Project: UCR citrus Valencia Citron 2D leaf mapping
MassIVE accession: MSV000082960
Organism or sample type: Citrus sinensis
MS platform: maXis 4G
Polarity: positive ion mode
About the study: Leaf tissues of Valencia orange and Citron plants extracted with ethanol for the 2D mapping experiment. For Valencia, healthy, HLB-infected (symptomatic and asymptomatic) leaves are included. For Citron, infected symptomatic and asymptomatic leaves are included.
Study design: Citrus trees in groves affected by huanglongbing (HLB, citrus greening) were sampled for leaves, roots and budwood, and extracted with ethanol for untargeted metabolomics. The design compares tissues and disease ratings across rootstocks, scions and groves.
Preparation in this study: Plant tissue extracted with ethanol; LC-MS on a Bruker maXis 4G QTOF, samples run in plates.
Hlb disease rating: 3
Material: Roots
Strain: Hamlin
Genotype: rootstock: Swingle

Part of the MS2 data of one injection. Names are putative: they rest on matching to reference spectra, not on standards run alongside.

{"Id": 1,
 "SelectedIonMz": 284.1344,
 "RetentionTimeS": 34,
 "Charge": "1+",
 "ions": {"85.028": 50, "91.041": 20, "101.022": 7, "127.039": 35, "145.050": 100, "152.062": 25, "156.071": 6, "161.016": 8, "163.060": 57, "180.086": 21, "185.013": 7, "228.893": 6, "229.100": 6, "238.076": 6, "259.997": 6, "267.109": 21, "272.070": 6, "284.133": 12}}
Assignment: Ion formula C10H22NO8+; adduct and structure open.
Peaks: 85.028 C4H5O2+; 127.039 C6H7O3+; 145.050 C6H9O4+; 163.060 C6H11O5+; 180.086 C6H14NO5+; 267.109 C10H19O8+ (loss of NH3); 284.133 C10H22NO8+ (precursor)

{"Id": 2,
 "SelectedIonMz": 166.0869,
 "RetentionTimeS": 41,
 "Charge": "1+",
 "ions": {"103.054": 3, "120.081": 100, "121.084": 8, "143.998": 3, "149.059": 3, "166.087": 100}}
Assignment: Ion formula C9H12NO2+; adduct and structure open.
Peaks: 120.081 C8H10N+ (loss of CH2O2); 166.087 C9H12NO2+ (precursor)

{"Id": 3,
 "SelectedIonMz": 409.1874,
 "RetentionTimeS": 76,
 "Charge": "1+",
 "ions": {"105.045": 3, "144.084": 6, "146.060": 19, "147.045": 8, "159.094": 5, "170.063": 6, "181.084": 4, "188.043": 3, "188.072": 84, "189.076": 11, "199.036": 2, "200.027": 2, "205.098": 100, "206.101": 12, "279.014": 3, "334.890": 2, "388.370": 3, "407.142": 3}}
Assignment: Ion formula C22H25N4O4+; adduct and structure open.
Peaks: 146.060 C9H8NO+; 147.045 C9H7O2+; 188.072 C11H10NO2+; 205.098 C11H13N2O2+

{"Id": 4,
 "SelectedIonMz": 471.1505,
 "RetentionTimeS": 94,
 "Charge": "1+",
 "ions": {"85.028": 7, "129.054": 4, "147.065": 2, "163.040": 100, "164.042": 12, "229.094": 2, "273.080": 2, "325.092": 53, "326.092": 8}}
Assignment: C21H27O12+; most likely C21H26O12 as [M+H]+. No structure assigned.
Possible structures for C21H26O12 [M+H]+ (probability): CC1OC(OCC2OC(Oc3ccc4ccc(=O)oc4c3)C(O)C(O)C2O)C(O)C(O)C1O: 0.43; CC1OC(OC2C(Oc3ccc4ccc(=O)oc4c3)OC(CO)C(O)C2O)C(O)C(O)C1O: 0.06; not listed: 0.51
Peaks: 85.028 C4H5O2+; 129.054 C6H9O3+; 163.040 C9H7O3+; 325.092 C15H17O8+

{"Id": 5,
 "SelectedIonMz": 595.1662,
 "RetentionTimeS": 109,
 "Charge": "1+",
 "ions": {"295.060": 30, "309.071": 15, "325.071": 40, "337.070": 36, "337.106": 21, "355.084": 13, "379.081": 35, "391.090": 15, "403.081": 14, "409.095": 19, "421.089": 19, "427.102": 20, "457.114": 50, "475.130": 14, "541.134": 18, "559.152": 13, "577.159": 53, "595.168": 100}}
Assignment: C27H30O15, [M+H]+: Vicenin 2 or an isomer (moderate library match). O=c1cc(-c2ccc(O)cc2)oc2c(C3OC(CO)C(O)C(O)C3O)c(O)c(C3OC(CO)C(O)C(O)C3O)c(O)c12.
Peaks: 295.060 C17H11O5+; 325.071 C18H13O6+; 337.070 C19H13O6+; 355.084 C19H15O7+; 409.095 C15H21O13+; 427.102 C22H19O9+; 457.114 C23H21O10+; 541.134 C27H25O12+ (loss of 3 H2O); 577.159 C27H29O14+ (loss of H2O); 595.168 C27H31O15+ (precursor)

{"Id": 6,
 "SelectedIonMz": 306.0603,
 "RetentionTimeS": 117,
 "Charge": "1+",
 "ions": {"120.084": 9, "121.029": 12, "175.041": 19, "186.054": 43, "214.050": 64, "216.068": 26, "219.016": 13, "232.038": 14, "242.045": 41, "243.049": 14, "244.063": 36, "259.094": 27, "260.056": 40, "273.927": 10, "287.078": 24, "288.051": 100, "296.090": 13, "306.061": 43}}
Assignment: C14H12NO7+; most likely C14H11NO7 as [M+H]+. No structure assigned.
Possible structures for C14H11NO7 [M+H]+ (probability): O=C(O)CC(NC1=CC(=O)c2c(O)cccc2C1=O)C(=O)O (in silico): 0.11; 2-[(8-methoxy-2-oxochromen-3-yl)amino]but-2-enedioic acid, COc1cccc2cc(NC(=CC(=O)O)C(=O)O)c(=O)oc12: 0.04; not listed: 0.85
Peaks: 121.029 C7H5O2+; 175.041 C10H7O3+; 186.054 C11H8NO2+; 214.050 C12H8NO3+ (loss of C2H4O4); 216.068 C12H10NO3+ (loss of C2H2O4); 242.045 C13H8NO4+ (loss of CH2O2 + H2O); 244.063 C13H10NO4+ (loss of CH2O3); 260.056 C13H10NO5+ (loss of CH2O2); 288.051 C14H10NO6+ (loss of H2O); 306.061 C14H12NO7+ (precursor)

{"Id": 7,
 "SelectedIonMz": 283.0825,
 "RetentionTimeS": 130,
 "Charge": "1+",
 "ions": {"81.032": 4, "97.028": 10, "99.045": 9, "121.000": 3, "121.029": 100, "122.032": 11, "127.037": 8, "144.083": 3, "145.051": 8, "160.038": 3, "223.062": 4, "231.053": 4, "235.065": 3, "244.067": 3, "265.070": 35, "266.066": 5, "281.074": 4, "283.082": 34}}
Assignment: Ion formula C13H15O7+; adduct and structure open.
Peaks: 97.028 C5H5O2+; 99.045 C5H7O2+; 121.029 C7H5O2+; 145.051 C6H9O4+; 223.062 C11H11O5+ (loss of C2H4O2); 265.070 C13H13O6+ (loss of H2O); 283.082 C13H15O7+ (precursor)

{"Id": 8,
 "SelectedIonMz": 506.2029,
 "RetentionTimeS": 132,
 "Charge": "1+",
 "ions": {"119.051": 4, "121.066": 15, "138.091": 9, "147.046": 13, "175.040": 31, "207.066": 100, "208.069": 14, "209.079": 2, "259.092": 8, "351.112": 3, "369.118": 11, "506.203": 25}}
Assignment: Ion formula C25H32NO10+; adduct and structure open.
Peaks: 121.066 C8H9O+; 138.091 C8H12NO+; 147.046 C9H7O2+; 175.040 C10H7O3+; 207.066 C11H11O4+; 369.118 C17H21O9+; 506.203 C25H32NO10+ (precursor)

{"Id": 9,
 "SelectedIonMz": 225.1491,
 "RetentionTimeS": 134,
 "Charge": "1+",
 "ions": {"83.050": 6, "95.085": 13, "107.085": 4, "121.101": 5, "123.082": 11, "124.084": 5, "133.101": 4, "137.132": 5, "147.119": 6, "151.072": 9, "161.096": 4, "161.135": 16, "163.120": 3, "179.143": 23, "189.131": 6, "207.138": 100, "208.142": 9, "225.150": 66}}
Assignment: Ion formula C13H21O3+; adduct and structure open.
Peaks: 83.050 C5H7O+; 95.085 C7H11+; 121.101 C9H13+; 123.082 C8H11O+; 137.132 C10H17+ (loss of C3H4O3); 161.096 C11H13O+ (loss of C2H8O2); 179.143 C12H19O+ (loss of CH2O2); 207.138 C13H19O2+ (loss of H2O); 225.150 C13H21O3+ (precursor)

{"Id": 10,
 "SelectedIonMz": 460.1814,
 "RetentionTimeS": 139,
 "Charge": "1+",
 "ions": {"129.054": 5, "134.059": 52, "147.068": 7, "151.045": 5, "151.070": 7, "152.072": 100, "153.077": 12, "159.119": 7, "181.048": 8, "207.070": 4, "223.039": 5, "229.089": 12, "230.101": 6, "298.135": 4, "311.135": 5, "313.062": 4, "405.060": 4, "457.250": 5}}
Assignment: C20H30NO11+; most likely C20H29NO11 as [M+H]+. No structure assigned.
Peaks: 129.054 C6H9O3+; 134.059 C8H8NO+; 152.072 C8H10NO2+; 159.119 C12H15+; 181.048 C9H9O4+; 230.101 C10H16NO5+; 311.135 C12H23O9+

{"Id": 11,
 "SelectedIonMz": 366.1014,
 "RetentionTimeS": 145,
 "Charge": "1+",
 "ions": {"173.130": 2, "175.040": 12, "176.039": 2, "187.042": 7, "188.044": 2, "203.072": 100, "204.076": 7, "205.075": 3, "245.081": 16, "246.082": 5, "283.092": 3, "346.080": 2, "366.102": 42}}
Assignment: Ion formula C17H20NO6S+; adduct and structure open.
Peaks: 175.040 C10H7O3+; 187.042 C8H11O3S+; 203.072 C12H11O3+; 245.081 C14H13O4+; 366.102 C17H20NO6S+ (precursor)

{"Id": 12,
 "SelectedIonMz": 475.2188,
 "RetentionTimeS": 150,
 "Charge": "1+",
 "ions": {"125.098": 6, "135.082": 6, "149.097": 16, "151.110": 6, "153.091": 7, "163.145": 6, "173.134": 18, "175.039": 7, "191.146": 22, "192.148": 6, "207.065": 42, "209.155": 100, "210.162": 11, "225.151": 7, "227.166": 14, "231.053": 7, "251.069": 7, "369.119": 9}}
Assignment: C22H35O11+; most likely C22H34O11 as [M+H]+. No structure assigned.
Peaks: 135.082 C9H11O+; 149.097 C10H13O+; 153.091 C9H13O2+; 173.134 C13H17+; 175.039 C10H7O3+; 207.065 C11H11O4+; 209.155 C13H21O2+; 227.166 C13H23O3+; 231.053 C9H11O7+; 251.069 C16H11O3+

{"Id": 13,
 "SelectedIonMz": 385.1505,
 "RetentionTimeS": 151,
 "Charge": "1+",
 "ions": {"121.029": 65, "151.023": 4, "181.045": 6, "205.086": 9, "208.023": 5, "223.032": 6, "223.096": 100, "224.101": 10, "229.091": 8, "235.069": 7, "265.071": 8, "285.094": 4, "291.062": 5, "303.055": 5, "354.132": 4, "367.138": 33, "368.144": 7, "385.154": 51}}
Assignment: Ion formula C18H25O9+; adduct and structure open.
Peaks: 121.029 C7H5O2+; 151.023 C4H7O6+; 205.086 C12H13O3+; 223.096 C12H15O4+; 229.091 C7H17O8+; 265.071 C13H13O6+; 367.138 C18H23O8+ (loss of H2O); 385.154 C18H25O9+ (precursor)

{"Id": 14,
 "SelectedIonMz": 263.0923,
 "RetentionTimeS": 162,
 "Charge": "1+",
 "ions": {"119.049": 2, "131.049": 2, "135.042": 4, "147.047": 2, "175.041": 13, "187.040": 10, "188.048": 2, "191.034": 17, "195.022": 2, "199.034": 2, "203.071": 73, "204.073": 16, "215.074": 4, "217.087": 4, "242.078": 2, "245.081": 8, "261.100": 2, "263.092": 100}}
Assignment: Ion formula C14H15O5+; adduct and structure open.
Peaks: 175.041 C10H7O3+ (loss of C4H8O2); 187.040 C11H7O3+ (loss of C3H8O2); 191.034 C10H7O4+ (loss of C4H8O); 203.071 C12H11O3+ (loss of C2H4O2); 217.087 C13H13O3+ (loss of CH2O2); 245.081 C14H13O4+ (loss of H2O); 263.092 C14H15O5+ (precursor)

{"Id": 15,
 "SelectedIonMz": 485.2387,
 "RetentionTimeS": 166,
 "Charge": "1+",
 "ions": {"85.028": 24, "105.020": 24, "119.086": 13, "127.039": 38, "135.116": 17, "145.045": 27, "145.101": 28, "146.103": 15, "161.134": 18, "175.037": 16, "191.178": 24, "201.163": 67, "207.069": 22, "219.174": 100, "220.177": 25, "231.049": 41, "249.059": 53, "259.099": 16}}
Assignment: Ion formula C24H37O10+; adduct and structure open.
Peaks: 85.028 C4H5O2+; 119.086 C9H11+; 127.039 C6H7O3+; 135.116 C10H15+; 145.101 C11H13+; 161.134 C12H17+; 201.163 C15H21+; 219.174 C15H23O+; 231.049 C9H11O7+; 249.059 C9H13O8+; 259.099 C15H15O4+

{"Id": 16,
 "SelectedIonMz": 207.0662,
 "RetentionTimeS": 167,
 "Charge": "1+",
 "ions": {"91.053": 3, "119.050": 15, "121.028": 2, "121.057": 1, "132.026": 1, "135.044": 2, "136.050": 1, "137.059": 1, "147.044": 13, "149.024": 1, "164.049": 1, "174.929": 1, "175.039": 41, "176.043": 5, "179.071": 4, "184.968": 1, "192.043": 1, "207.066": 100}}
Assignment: Ion formula C11H11O4+; adduct and structure open. Class: Cinnamic acids and derivatives.
Peaks: 91.053 C7H7+; 119.050 C8H7O+ (loss of C3H4O3); 121.028 C7H5O2+ (loss of C4H6O2); 147.044 C9H7O2+ (loss of C2H4O2); 175.039 C10H7O3+ (loss of CH4O); 179.071 C10H11O3+ (loss of CO); 207.066 C11H11O4+ (precursor)

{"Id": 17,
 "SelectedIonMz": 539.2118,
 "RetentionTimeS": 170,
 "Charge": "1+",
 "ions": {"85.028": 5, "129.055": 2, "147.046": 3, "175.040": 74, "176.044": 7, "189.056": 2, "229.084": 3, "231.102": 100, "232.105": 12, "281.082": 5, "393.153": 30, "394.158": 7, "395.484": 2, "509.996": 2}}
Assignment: C26H35O12+; most likely C26H34O12 as [M+H]+. No structure assigned. Class: Coumarins and derivatives.
Possible structures for C26H34O12 [M+H]+ (probability): CC(C)=CCc1c(OC2OC(COC3OC(C)C(O)C(O)C3O)C(O)C(O)C2O)ccc2ccc(=O)oc12 (in silico): 0.18; not listed: 0.82
Peaks: 85.028 C4H5O2+; 175.040 C10H7O3+; 231.102 C14H15O3+; 281.082 C17H13O4+; 393.153 C20H25O8+

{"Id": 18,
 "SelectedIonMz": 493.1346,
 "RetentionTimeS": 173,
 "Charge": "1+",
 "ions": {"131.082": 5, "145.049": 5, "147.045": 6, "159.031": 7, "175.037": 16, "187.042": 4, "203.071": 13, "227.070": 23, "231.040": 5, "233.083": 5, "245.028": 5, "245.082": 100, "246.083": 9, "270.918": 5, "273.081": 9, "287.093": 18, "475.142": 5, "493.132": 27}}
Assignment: Ion formula C23H25O12+; adduct and structure open.
Peaks: 145.049 C6H9O4+; 147.045 C9H7O2+; 203.071 C12H11O3+; 227.070 C14H11O3+; 233.083 C13H13O4+; 245.028 C9H9O8+; 245.082 C14H13O4+; 273.081 C8H17O10+; 287.093 C16H15O5+; 493.132 C23H25O12+ (precursor)

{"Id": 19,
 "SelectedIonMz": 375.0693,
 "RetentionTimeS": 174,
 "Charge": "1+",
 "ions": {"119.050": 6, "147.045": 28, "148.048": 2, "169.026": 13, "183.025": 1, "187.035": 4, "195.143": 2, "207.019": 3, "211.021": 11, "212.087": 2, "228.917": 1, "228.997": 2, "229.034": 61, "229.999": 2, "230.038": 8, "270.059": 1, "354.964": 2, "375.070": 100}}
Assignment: C16H16NaO9+; most likely C16H16O9 as [M+Na]+. No structure assigned.
Possible structures for C16H16O9 [M+Na]+ (probability): COC(=O)CC(C(=O)O)C(OC(=O)C=Cc1ccc(O)cc1)C(=O)O: 0.17; COC(=O)C(CC(=O)O)C(OC(=O)C=Cc1ccc(O)cc1)C(=O)O (in silico): 0.07; not listed: 0.76
Peaks: 119.050 C8H7O+; 147.045 C9H7O2+; 169.026 C9H6NaO2+; 211.021 C7H8NaO6+; 375.070 C16H16NaO9+ (precursor)

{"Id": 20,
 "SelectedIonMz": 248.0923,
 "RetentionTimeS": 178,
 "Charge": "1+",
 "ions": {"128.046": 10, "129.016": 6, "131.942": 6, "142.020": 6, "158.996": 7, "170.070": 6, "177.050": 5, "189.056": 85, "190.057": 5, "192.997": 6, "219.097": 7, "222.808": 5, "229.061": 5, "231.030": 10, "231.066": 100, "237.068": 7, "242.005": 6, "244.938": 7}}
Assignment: Ion formula C13H14NO4+; adduct and structure open. Another ion of the same compound would help confirm this.
Peaks: 189.056 C11H9O3+ (loss of C2H5NO); 231.066 C13H11O4+ (loss of NH3)

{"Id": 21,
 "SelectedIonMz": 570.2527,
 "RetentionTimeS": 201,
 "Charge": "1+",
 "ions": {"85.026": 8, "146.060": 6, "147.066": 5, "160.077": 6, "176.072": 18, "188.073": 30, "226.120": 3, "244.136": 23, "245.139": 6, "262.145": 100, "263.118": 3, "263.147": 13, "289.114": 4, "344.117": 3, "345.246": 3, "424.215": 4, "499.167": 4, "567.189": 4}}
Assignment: C27H40NO12+; most likely C27H39NO12 as [M+H]+. No structure assigned.
Peaks: 146.060 C9H8NO+; 147.066 C6H11O4+; 160.077 C10H10NO+; 176.072 C10H10NO2+; 188.073 C11H10NO2+; 244.136 C15H18NO2+; 262.145 C15H20NO3+

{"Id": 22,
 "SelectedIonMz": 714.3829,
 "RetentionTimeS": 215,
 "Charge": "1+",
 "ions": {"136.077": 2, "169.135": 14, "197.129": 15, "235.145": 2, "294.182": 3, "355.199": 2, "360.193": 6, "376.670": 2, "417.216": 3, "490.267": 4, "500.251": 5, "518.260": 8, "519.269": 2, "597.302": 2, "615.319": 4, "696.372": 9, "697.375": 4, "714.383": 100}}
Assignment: C35H52N7O9+; most likely C35H51N7O9 as [M+H]+. No structure assigned. Class: Carboxylic acids and derivatives.
Possible structures for C35H51N7O9 [M+H]+ (probability): CC(C)C1NC(=O)C2CCCN2C(=O)C(C(C)C)NC(=O)C2CCCN2C(=O)C(C(C)O)NC(=O)CNC(=O)C(Cc2ccc(O)cc2)NC1=O (in silico): 0.21; not listed: 0.79
Peaks: 136.077 C8H10NO+; 169.135 C9H17N2O+; 197.129 C10H17N2O2+; 235.145 C13H19N2O2+; 294.182 C15H24N3O3+; 615.319 C30H43N6O8+ (loss of C5H9NO); 696.372 C35H50N7O8+ (loss of H2O); 714.383 C35H52N7O9+ (precursor)

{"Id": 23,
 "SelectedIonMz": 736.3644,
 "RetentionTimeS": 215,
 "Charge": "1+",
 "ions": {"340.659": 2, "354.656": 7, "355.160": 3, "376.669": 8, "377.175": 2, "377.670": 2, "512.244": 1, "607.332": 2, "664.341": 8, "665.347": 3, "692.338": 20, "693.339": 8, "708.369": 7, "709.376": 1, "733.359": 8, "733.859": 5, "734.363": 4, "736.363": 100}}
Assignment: C35H51N7NaO9+; most likely C35H51N7O9 as [M+Na]+. No structure assigned. Class: Carboxylic acids and derivatives.
Peaks: 708.369 C34H51N7NaO8+ (loss of CO); 736.363 C35H51N7NaO9+ (precursor)

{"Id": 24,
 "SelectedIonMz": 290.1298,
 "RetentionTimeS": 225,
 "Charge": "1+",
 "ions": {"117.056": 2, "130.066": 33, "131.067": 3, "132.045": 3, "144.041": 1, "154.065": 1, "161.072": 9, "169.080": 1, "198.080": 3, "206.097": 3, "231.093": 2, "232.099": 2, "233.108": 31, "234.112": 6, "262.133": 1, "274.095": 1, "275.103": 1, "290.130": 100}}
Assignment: C18H16N3O+; most likely C18H15N3O as [M+H]+. No structure assigned.
Peaks: 130.066 C9H8N+; 132.045 C8H6NO+; 161.072 C9H9N2O+; 206.097 C15H12N+ (loss of C3H4N2O); 231.093 C16H11N2+ (loss of C2H5NO); 233.108 C16H13N2+ (loss of C2H3NO); 290.130 C18H16N3O+ (precursor)

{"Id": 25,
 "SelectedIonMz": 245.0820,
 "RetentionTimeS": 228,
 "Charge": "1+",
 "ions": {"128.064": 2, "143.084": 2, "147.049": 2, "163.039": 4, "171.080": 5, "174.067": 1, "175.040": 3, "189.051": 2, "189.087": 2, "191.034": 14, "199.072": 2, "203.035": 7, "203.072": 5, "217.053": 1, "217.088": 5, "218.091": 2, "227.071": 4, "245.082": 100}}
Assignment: Ion formula C14H13O4+; adduct and structure open.
Peaks: 163.039 C9H7O3+ (loss of C5H6O); 171.080 C12H11O+ (loss of C2H2O3); 175.040 C10H7O3+ (loss of C4H6O); 191.034 C10H7O4+ (loss of C4H6); 203.035 C11H7O4+ (loss of C3H6); 203.072 C12H11O3+ (loss of C2H2O); 217.088 C13H13O3+ (loss of CO); 227.071 C14H11O3+ (loss of H2O); 245.082 C14H13O4+ (precursor)

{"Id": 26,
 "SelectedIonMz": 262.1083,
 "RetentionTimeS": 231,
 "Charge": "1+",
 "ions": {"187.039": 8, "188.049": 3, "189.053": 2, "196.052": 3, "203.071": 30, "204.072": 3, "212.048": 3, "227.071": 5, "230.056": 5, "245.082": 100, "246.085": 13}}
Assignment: Ion formula C14H16NO4+; adduct and structure open.
Peaks: 187.039 C11H7O3+ (loss of C3H9NO); 203.071 C12H11O3+ (loss of C2H5NO); 227.071 C14H11O3+ (loss of H2O + NH3); 245.082 C14H13O4+ (loss of NH3)

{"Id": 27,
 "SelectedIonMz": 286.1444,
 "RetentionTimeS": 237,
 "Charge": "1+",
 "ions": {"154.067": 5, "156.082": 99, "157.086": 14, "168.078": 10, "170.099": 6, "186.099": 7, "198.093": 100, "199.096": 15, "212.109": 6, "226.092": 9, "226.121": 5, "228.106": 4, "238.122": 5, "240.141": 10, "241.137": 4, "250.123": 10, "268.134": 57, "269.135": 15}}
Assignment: C17H20NO3+; most likely C17H19NO3 as [M+H]+. No structure assigned.
Peaks: 154.067 C11H8N+; 156.082 C11H10N+; 198.093 C13H12NO+ (loss of C4H8O2); 212.109 C14H14NO+ (loss of C3H6O2); 226.121 C15H16NO+ (loss of C2H4O2); 238.122 C16H16NO+ (loss of CH4O2); 240.141 C16H18NO+ (loss of CH2O2); 250.123 C17H16NO+ (loss of 2 H2O); 268.134 C17H18NO2+ (loss of H2O)

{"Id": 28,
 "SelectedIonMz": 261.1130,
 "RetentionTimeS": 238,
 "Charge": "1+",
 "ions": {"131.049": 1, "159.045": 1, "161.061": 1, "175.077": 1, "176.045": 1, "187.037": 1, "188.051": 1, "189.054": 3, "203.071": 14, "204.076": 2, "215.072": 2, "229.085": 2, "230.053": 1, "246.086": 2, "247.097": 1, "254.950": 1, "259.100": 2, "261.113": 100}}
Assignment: C15H17O4+; most likely C15H16O4 as [M+H]+. No structure assigned.
Possible structures for C15H16O4 [M+H]+ (probability): Suberenol, COc1cc2oc(=O)ccc2cc1C=CC(C)(C)O: 0.22; not listed: 0.78
Peaks: 131.049 C9H7O+; 159.045 C10H7O2+; 161.061 C10H9O2+; 175.077 C11H11O2+ (loss of C4H6O2); 189.054 C11H9O3+ (loss of C4H8O); 203.071 C12H11O3+ (loss of C3H6O); 215.072 C13H11O3+ (loss of C2H6O); 229.085 C14H13O3+ (loss of CH4O); 247.097 C14H15O4+ (loss of CH2); 261.113 C15H17O4+ (precursor)

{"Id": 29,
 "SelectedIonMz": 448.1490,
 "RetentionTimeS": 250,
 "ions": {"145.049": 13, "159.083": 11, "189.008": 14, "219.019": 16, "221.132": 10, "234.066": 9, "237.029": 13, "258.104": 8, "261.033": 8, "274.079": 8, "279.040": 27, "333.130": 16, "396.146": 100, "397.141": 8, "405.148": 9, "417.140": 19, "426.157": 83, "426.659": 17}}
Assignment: No confident match or formula.
